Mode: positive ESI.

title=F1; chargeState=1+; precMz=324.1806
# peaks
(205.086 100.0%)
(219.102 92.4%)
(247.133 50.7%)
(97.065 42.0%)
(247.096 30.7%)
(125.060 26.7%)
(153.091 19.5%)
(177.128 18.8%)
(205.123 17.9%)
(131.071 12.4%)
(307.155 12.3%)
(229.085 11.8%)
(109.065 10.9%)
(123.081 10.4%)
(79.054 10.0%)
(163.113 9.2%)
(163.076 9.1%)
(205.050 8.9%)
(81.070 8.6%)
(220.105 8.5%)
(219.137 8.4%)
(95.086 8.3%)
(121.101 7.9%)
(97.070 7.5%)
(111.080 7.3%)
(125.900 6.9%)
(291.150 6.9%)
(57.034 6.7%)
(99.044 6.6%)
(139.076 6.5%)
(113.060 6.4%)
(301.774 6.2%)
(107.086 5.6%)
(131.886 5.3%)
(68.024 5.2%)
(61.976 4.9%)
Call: Ion formula C17H26NO5+; adduct and structure open. Estimated probability 0.98. Eluted at 5.0 min.
Fragment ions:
m/z 57.034 C3H5O+
m/z 79.054 C6H7+
m/z 81.070 C6H9+
m/z 95.086 C7H11+
m/z 97.065 C6H9O+
m/z 99.044 C5H7O2+
m/z 107.086 C8H11+
m/z 109.065 C7H9O+
m/z 111.080 C7H11O+
m/z 113.060 C6H9O2+
m/z 121.101 C9H13+
m/z 125.060 C7H9O2+
m/z 131.071 C6H11O3+
m/z 139.076 C8H11O2+
m/z 153.091 C9H13O2+
m/z 163.076 C10H11O2+
m/z 163.113 C11H15O+
m/z 177.128 C12H17O+
m/z 205.086 C12H13O3+
m/z 205.123 C13H17O2+
m/z 219.102 C13H15O3+
m/z 247.096 C14H15O4+
m/z 247.133 C15H19O3+
m/z 307.155 C17H23O5+

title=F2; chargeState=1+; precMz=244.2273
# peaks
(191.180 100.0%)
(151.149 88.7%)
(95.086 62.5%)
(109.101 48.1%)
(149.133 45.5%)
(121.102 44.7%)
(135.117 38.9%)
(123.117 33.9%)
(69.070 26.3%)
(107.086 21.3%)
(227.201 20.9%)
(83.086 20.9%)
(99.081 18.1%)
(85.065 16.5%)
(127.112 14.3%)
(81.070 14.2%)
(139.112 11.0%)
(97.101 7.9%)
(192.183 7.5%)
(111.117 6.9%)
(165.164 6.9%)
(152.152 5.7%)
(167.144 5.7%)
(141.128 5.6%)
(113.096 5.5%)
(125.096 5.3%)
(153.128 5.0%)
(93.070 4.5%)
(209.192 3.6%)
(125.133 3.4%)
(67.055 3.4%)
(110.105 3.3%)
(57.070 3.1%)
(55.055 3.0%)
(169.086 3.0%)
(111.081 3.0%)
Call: Ion formula C14H30NO2+; adduct and structure open. Estimated probability 1.00. Eluted at 5.1 min.
Fragment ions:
m/z 69.070 C5H9+
m/z 81.070 C6H9+
m/z 83.086 C6H11+
m/z 85.065 C5H9O+
m/z 93.070 C7H9+
m/z 95.086 C7H11+
m/z 97.101 C7H13+
m/z 99.081 C6H11O+
m/z 107.086 C8H11+
m/z 109.101 C8H13+
m/z 111.117 C8H15+
m/z 113.096 C7H13O+
m/z 121.102 C9H13+
m/z 123.117 C9H15+
m/z 125.096 C8H13O+
m/z 127.112 C8H15O+
m/z 141.128 C9H17O+
m/z 149.133 C11H17+
m/z 151.149 C11H19+
m/z 165.164 C12H21+
m/z 167.144 C11H19O+
m/z 191.180 C14H23+
m/z 227.201 C14H27O2+

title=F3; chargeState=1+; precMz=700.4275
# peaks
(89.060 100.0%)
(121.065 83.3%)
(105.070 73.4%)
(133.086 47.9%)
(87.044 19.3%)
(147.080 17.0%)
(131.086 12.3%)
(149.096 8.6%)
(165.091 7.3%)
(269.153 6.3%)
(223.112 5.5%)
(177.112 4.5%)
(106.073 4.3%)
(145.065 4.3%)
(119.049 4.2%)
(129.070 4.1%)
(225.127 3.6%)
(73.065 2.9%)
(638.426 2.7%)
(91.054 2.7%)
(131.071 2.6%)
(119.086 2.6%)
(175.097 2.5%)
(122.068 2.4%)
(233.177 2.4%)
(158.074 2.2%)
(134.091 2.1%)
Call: C36H62NO12+; most likely C36H58O12 as [M+NH4]+. No structure assigned. Estimated probability 0.95. Eluted at 5.1 min.
Fragment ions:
m/z 87.044 C4H7O2+
m/z 89.060 C4H9O2+
m/z 105.070 C8H9+
m/z 119.049 C8H7O+
m/z 121.065 C8H9O+
m/z 129.070 C10H9+
m/z 131.086 C10H11+
m/z 133.086 C6H13O3+
m/z 145.065 C10H9O+
m/z 147.080 C10H11O+
m/z 149.096 C10H13O+
m/z 165.091 C10H13O2+
m/z 177.112 C8H17O4+
m/z 223.112 C16H15O+
m/z 269.153 C18H21O2+

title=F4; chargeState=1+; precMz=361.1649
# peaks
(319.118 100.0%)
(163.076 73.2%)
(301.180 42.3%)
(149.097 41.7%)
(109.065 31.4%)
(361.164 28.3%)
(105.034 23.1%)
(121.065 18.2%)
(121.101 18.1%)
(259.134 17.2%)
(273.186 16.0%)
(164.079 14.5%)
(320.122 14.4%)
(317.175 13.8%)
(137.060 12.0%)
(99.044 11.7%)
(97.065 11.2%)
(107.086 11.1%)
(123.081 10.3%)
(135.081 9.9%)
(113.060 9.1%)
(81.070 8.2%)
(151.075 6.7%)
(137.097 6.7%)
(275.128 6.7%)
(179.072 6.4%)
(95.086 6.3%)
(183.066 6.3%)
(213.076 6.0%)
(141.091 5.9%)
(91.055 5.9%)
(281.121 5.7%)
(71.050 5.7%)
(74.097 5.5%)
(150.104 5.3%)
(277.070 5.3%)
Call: Ion formula C20H25O6+; adduct and structure open. Estimated probability 1.00. Eluted at 5.1 min.
Fragment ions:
m/z 71.050 C4H7O+
m/z 81.070 C6H9+
m/z 91.055 C7H7+
m/z 95.086 C7H11+
m/z 97.065 C6H9O+
m/z 99.044 C5H7O2+
m/z 105.034 C7H5O+
m/z 107.086 C8H11+
m/z 109.065 C7H9O+
m/z 113.060 C6H9O2+
m/z 121.065 C8H9O+
m/z 121.101 C9H13+
m/z 135.081 C9H11O+
m/z 137.060 C8H9O2+
m/z 137.097 C9H13O+
m/z 141.091 C8H13O2+
m/z 149.097 C10H13O+
m/z 151.075 C9H11O2+
m/z 163.076 C10H11O2+
m/z 179.072 C10H11O3+
m/z 183.066 C9H11O4+
m/z 213.076 C10H13O5+
m/z 259.134 C16H19O3+
m/z 273.186 C18H25O2+
m/z 275.128 C16H19O4+
m/z 277.070 C14H13O6+
m/z 317.175 C19H25O4+
m/z 319.118 C17H19O6+
m/z 361.164 C20H25O6+ precursor

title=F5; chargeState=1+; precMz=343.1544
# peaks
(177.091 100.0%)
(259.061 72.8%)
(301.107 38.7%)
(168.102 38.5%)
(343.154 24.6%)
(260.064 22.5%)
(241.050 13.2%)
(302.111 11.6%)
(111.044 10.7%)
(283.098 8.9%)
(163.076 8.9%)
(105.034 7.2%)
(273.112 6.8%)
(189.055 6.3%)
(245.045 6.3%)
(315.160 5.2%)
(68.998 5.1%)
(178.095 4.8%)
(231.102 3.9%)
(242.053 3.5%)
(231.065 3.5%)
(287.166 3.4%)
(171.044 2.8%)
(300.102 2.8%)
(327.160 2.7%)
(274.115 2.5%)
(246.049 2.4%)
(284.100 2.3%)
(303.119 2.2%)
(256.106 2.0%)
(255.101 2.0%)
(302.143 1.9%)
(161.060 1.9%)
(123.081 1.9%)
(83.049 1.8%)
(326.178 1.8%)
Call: C20H23O5+; most likely C20H22O5 as [M+H]+. No structure assigned. Estimated probability 0.92. Eluted at 5.1 min.
Fragment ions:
m/z 68.998 C3HO2+
m/z 105.034 C7H5O+
m/z 111.044 C6H7O2+
m/z 163.076 C10H11O2+
m/z 177.091 C11H13O2+
m/z 189.055 C11H9O3+
m/z 241.050 C14H9O4+
m/z 245.045 C13H9O5+
m/z 259.061 C14H11O5+
m/z 273.112 C16H17O4+
m/z 283.098 C17H15O4+
m/z 301.107 C17H17O5+
m/z 315.160 C19H23O4+
m/z 343.154 C20H23O5+ precursor

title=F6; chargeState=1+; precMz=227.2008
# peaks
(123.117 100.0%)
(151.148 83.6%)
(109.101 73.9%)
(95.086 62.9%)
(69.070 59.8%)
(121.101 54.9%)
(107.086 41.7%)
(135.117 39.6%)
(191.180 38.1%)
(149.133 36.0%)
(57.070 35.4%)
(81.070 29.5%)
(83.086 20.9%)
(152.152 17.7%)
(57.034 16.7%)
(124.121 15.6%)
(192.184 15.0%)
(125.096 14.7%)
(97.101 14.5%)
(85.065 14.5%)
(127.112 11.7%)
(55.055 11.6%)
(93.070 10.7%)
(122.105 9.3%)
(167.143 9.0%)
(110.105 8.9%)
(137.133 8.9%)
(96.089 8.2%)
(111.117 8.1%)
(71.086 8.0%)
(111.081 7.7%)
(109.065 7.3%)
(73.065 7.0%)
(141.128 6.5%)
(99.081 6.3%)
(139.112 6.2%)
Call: Ion formula C14H27O2+; adduct and structure open. Estimated probability 1.00. Eluted at 5.2 min.
Fragment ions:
m/z 55.055 C4H7+
m/z 57.034 C3H5O+
m/z 57.070 C4H9+
m/z 69.070 C5H9+
m/z 71.086 C5H11+
m/z 73.065 C4H9O+
m/z 81.070 C6H9+
m/z 83.086 C6H11+
m/z 85.065 C5H9O+
m/z 93.070 C7H9+
m/z 95.086 C7H11+
m/z 97.101 C7H13+
m/z 99.081 C6H11O+
m/z 107.086 C8H11+
m/z 109.065 C7H9O+
m/z 109.101 C8H13+
m/z 111.081 C7H11O+
m/z 111.117 C8H15+
m/z 121.101 C9H13+
m/z 123.117 C9H15+
m/z 125.096 C8H13O+
m/z 127.112 C8H15O+
m/z 137.133 C10H17+
m/z 139.112 C9H15O+
m/z 141.128 C9H17O+
m/z 149.133 C11H17+
m/z 151.148 C11H19+
m/z 167.143 C11H19O+
m/z 191.180 C14H23+

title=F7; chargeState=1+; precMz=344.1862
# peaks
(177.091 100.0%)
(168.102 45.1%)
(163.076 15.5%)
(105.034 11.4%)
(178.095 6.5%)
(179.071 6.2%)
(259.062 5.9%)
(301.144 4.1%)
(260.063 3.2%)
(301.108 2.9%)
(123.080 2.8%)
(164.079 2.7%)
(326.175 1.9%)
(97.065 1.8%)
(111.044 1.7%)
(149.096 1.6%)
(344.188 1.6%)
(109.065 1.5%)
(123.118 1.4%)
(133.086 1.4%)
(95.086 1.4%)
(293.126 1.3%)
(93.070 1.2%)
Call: Tentative composition C20H26NO4+. Estimated probability 0.64. Eluted at 5.2 min.
Fragment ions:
m/z 105.034 C7H5O+
m/z 163.076 C10H11O2+
m/z 168.102 C9H14NO2+
m/z 177.091 C11H13O2+
m/z 179.071 C10H11O3+
m/z 301.144 C18H21O4+
m/z 344.188 C20H26NO4+ precursor

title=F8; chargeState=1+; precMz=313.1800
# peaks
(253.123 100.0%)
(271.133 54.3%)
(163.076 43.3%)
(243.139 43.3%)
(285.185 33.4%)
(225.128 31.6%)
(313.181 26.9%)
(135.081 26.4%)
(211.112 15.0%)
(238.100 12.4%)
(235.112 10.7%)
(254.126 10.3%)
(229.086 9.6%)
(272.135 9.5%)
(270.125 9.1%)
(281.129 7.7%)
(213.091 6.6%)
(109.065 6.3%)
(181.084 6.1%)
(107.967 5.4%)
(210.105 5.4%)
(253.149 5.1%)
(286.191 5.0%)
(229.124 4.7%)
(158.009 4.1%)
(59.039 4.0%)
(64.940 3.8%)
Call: Ion formula C20H25O3+; adduct and structure open. Estimated probability 0.99. Eluted at 5.3 min.
Fragment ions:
m/z 109.065 C7H9O+
m/z 135.081 C9H11O+
m/z 163.076 C10H11O2+
m/z 211.112 C15H15O+
m/z 213.091 C14H13O2+
m/z 225.128 C16H17O+
m/z 229.086 C14H13O3+
m/z 229.124 C15H17O2+
m/z 235.112 C17H15O+
m/z 238.100 C16H14O2+•
m/z 243.139 C16H19O2+
m/z 253.123 C17H17O2+
m/z 271.133 C17H19O3+
m/z 285.185 C19H25O2+
m/z 313.181 C20H25O3+ precursor

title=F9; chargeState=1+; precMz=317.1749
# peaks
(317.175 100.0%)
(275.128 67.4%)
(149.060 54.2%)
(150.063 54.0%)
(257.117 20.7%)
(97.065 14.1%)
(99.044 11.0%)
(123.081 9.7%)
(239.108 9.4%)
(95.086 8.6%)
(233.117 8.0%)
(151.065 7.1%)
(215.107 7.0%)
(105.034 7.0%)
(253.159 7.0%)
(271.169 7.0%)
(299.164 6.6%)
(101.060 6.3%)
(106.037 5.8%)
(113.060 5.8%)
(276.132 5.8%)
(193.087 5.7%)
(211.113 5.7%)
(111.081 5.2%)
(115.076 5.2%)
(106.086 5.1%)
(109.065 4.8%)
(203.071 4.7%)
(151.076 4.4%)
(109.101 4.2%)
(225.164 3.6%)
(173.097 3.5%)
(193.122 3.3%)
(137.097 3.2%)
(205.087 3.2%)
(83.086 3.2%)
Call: C19H25O4+; most likely C19H24O4 as [M+H]+. No structure assigned. Estimated probability 0.94. Eluted at 5.3 min.
Fragment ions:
m/z 83.086 C6H11+
m/z 95.086 C7H11+
m/z 97.065 C6H9O+
m/z 99.044 C5H7O2+
m/z 101.060 C5H9O2+
m/z 105.034 C7H5O+
m/z 109.065 C7H9O+
m/z 109.101 C8H13+
m/z 111.081 C7H11O+
m/z 113.060 C6H9O2+
m/z 115.076 C6H11O2+
m/z 137.097 C9H13O+
m/z 149.060 C9H9O2+
m/z 151.076 C9H11O2+
m/z 173.097 C12H13O+
m/z 193.087 C11H13O3+
m/z 193.122 C12H17O2+
m/z 203.071 C12H11O3+
m/z 205.087 C12H13O3+
m/z 211.113 C15H15O+
m/z 215.107 C14H15O2+
m/z 225.164 C17H21+
m/z 233.117 C14H17O3+
m/z 239.108 C16H15O2+
m/z 253.159 C18H21O+
m/z 257.117 C16H17O3+
m/z 271.169 C18H23O2+
m/z 275.128 C16H19O4+
m/z 299.164 C19H23O3+
m/z 317.175 C19H25O4+ precursor

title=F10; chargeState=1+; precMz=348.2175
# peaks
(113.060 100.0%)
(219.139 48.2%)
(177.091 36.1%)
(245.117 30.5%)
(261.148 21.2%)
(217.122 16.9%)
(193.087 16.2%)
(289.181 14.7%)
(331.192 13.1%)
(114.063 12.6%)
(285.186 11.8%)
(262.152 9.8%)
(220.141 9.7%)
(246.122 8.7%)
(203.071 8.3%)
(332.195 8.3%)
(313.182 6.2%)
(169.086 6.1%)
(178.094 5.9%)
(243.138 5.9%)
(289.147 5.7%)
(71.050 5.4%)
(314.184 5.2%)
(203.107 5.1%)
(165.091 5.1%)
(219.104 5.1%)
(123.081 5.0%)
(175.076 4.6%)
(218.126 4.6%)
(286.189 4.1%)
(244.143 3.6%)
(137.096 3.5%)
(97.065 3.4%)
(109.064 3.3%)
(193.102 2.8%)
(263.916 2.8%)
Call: C20H30NO4+; most likely C20H26O4 as [M+NH4]+. No structure assigned. Estimated probability 0.98. Eluted at 5.4 min.
Fragment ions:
m/z 71.050 C4H7O+
m/z 113.060 C6H9O2+
m/z 165.091 C10H13O2+
m/z 169.086 C9H13O3+
m/z 175.076 C11H11O2+
m/z 177.091 C11H13O2+
m/z 193.087 C11H13O3+
m/z 203.071 C12H11O3+
m/z 203.107 C13H15O2+
m/z 219.139 C14H19O2+
m/z 243.138 C16H19O2+
m/z 245.117 C15H17O3+
m/z 261.148 C16H21O3+
m/z 285.186 C19H25O2+
m/z 289.181 C18H25O3+
m/z 331.192 C20H27O4+

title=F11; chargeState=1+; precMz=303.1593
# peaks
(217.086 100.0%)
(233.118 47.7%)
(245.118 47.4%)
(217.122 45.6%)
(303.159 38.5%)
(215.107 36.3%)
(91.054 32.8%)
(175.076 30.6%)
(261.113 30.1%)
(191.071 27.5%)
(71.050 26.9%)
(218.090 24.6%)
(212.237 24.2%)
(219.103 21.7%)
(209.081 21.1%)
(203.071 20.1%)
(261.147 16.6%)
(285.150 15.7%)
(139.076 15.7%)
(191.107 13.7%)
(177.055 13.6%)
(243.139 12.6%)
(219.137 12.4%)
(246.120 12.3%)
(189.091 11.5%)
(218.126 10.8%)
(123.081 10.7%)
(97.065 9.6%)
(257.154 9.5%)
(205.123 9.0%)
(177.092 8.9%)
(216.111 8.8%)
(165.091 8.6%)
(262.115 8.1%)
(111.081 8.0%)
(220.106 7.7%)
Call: Ion formula C18H23O4+; adduct and structure open. Estimated probability 1.00. Eluted at 5.4 min.
Fragment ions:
m/z 71.050 C4H7O+
m/z 91.054 C7H7+
m/z 97.065 C6H9O+
m/z 111.081 C7H11O+
m/z 139.076 C8H11O2+
m/z 165.091 C10H13O2+
m/z 175.076 C11H11O2+
m/z 177.055 C10H9O3+
m/z 177.092 C11H13O2+
m/z 189.091 C12H13O2+
m/z 191.071 C11H11O3+
m/z 191.107 C12H15O2+
m/z 203.071 C12H11O3+
m/z 205.123 C13H17O2+
m/z 209.081 C11H13O4+
m/z 215.107 C14H15O2+
m/z 217.086 C13H13O3+
m/z 219.103 C13H15O3+
m/z 233.118 C14H17O3+
m/z 243.139 C16H19O2+
m/z 245.118 C15H17O3+
m/z 257.154 C17H21O2+
m/z 261.113 C15H17O4+
m/z 285.150 C18H21O3+
m/z 303.159 C18H23O4+ precursor

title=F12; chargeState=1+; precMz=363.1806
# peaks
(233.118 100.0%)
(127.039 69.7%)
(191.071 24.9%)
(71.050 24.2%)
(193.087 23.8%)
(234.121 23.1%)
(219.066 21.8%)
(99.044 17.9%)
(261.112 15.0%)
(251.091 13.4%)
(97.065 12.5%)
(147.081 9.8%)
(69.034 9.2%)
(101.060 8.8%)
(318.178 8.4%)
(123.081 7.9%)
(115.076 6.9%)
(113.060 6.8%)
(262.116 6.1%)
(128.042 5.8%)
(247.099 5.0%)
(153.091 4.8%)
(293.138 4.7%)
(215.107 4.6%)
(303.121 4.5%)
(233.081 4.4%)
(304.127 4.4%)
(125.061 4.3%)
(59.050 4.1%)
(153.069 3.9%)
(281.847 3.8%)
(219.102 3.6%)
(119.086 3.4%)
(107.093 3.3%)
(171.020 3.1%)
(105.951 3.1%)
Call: C20H27O6+; most likely C20H26O6 as [M+H]+. No structure assigned. Estimated probability 0.93. Eluted at 5.4 min.
Fragment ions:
m/z 59.050 C3H7O+
m/z 69.034 C4H5O+
m/z 71.050 C4H7O+
m/z 97.065 C6H9O+
m/z 99.044 C5H7O2+
m/z 101.060 C5H9O2+
m/z 113.060 C6H9O2+
m/z 115.076 C6H11O2+
m/z 127.039 C6H7O3+
m/z 147.081 C10H11O+
m/z 153.091 C9H13O2+
m/z 191.071 C11H11O3+
m/z 193.087 C11H13O3+
m/z 215.107 C14H15O2+
m/z 219.066 C12H11O4+
m/z 233.081 C13H13O4+
m/z 233.118 C14H17O3+
m/z 251.091 C13H15O5+
m/z 261.112 C15H17O4+
m/z 293.138 C16H21O5+

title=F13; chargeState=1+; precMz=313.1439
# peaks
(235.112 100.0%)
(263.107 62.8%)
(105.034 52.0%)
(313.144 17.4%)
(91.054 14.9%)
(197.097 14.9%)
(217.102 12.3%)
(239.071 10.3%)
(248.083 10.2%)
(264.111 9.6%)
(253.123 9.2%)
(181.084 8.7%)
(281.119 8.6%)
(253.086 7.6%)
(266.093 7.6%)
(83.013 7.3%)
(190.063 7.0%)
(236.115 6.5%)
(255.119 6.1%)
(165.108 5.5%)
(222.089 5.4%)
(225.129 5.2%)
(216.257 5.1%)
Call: Ion formula C19H21O4+; adduct and structure open. Estimated probability 1.00. Eluted at 5.5 min.
Fragment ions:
m/z 83.013 C4H3O2+
m/z 91.054 C7H7+
m/z 105.034 C7H5O+
m/z 197.097 C14H13O+
m/z 217.102 C17H13+
m/z 225.129 C16H17O+
m/z 235.112 C17H15O+
m/z 239.071 C15H11O3+
m/z 248.083 C17H12O2+•
m/z 253.086 C16H13O3+
m/z 253.123 C17H17O2+
m/z 263.107 C18H15O2+
m/z 313.144 C19H21O4+ precursor

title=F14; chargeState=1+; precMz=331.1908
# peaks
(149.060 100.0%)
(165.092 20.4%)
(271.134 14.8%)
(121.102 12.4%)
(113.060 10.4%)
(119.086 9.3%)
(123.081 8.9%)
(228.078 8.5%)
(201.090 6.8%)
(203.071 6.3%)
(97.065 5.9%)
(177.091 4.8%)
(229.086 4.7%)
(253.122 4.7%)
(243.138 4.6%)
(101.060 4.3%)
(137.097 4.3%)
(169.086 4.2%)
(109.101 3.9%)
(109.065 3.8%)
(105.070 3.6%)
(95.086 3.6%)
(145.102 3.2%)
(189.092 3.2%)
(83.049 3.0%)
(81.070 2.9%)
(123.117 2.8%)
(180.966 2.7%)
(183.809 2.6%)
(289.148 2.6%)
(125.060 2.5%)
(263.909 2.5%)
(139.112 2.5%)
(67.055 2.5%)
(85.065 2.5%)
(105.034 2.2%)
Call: Ion formula C20H27O4+; adduct and structure open. Estimated probability 1.00. Eluted at 5.5 min.
Fragment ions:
m/z 97.065 C6H9O+
m/z 101.060 C5H9O2+
m/z 113.060 C6H9O2+
m/z 119.086 C9H11+
m/z 121.102 C9H13+
m/z 137.097 C9H13O+
m/z 149.060 C9H9O2+
m/z 165.092 C10H13O2+
m/z 169.086 C9H13O3+
m/z 177.091 C11H13O2+
m/z 203.071 C12H11O3+
m/z 229.086 C14H13O3+
m/z 243.138 C16H19O2+
m/z 253.122 C17H17O2+
m/z 271.134 C17H19O3+

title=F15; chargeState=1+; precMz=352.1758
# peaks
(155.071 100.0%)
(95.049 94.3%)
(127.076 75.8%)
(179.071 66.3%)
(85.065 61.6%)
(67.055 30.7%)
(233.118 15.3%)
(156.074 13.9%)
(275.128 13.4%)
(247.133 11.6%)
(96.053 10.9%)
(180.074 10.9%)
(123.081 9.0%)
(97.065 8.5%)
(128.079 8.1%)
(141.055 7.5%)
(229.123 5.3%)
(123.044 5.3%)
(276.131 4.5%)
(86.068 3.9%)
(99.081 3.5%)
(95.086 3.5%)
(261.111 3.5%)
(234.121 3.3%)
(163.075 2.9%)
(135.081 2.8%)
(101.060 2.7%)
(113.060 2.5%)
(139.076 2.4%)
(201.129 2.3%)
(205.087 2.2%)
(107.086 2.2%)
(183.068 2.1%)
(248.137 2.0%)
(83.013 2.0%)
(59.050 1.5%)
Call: C18H26NO6+; most likely C18H22O6 as [M+NH4]+. No structure assigned. Estimated probability 0.97. Eluted at 5.5 min.
Fragment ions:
m/z 67.055 C5H7+
m/z 85.065 C5H9O+
m/z 95.049 C6H7O+
m/z 97.065 C6H9O+
m/z 123.044 C7H7O2+
m/z 127.076 C7H11O2+
m/z 141.055 C7H9O3+
m/z 155.071 C8H11O3+
m/z 179.071 C10H11O3+
m/z 229.123 C15H17O2+
m/z 233.118 C14H17O3+
m/z 247.133 C15H19O3+
m/z 275.128 C16H19O4+

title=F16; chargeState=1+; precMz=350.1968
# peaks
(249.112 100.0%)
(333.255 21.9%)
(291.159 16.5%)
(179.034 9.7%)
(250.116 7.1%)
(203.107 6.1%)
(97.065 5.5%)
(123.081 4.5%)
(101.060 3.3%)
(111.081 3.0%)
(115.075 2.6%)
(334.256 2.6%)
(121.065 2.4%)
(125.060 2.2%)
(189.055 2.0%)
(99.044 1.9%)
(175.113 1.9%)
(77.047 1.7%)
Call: C19H28NO5+; most likely C19H24O5 as [M+NH4]+. No structure assigned. Likely class: Coumarins and derivatives. Estimated probability 0.93. Eluted at 5.7 min.
Fragment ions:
m/z 97.065 C6H9O+
m/z 179.034 C9H7O4+
m/z 203.107 C13H15O2+
m/z 249.112 C14H17O4+
m/z 291.159 C17H23O4+

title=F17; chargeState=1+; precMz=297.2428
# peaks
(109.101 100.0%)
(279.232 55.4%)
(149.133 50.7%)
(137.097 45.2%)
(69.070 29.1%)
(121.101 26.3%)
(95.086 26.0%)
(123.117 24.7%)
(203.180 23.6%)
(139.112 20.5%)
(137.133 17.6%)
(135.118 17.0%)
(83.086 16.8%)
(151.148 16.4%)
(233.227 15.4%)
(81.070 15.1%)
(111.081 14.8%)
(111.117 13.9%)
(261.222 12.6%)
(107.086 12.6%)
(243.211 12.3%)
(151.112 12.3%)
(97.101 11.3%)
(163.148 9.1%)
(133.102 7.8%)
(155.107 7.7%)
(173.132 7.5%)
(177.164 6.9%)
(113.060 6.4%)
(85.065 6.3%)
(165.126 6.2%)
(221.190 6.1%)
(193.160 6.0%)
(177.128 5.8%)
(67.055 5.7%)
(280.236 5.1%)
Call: Ion formula C18H33O3+; adduct and structure open. Estimated probability 1.00. Eluted at 5.7 min.
Fragment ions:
m/z 67.055 C5H7+
m/z 69.070 C5H9+
m/z 81.070 C6H9+
m/z 83.086 C6H11+
m/z 85.065 C5H9O+
m/z 95.086 C7H11+
m/z 97.101 C7H13+
m/z 107.086 C8H11+
m/z 109.101 C8H13+
m/z 111.081 C7H11O+
m/z 111.117 C8H15+
m/z 113.060 C6H9O2+
m/z 121.101 C9H13+
m/z 123.117 C9H15+
m/z 133.102 C10H13+
m/z 135.118 C10H15+
m/z 137.097 C9H13O+
m/z 137.133 C10H17+
m/z 139.112 C9H15O+
m/z 149.133 C11H17+
m/z 151.112 C10H15O+
m/z 151.148 C11H19+
m/z 155.107 C9H15O2+
m/z 163.148 C12H19+
m/z 177.164 C13H21+
m/z 193.160 C13H21O+
m/z 203.180 C15H23+
m/z 221.190 C15H25O+
m/z 233.227 C17H29+
m/z 243.211 C18H27+
m/z 261.222 C18H29O+
m/z 279.232 C18H31O2+

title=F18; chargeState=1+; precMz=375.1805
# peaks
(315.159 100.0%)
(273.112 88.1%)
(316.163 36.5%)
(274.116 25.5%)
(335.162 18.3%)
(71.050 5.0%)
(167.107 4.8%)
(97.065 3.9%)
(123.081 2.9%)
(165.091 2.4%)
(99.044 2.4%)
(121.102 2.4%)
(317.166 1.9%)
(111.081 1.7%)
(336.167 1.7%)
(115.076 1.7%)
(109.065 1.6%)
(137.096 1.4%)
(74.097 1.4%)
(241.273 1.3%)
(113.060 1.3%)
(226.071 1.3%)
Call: C21H27O6+; most likely C21H26O6 as [M+H]+. No structure assigned. Estimated probability 0.97. Eluted at 5.7 min.
Fragment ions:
m/z 71.050 C4H7O+
m/z 167.107 C10H15O2+
m/z 273.112 C16H17O4+
m/z 315.159 C19H23O4+

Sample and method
Source: Homo sapiens
Acquired on: Q Exactive
Preparation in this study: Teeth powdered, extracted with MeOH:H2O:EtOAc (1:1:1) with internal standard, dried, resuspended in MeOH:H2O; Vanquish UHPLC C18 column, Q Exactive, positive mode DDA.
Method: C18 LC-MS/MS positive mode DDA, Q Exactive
Material: tooth crown (enamel and dentin)
Treatment: peroxymonosulfate bleaching
Dataset: phase 3 300 human teeth samples
Repository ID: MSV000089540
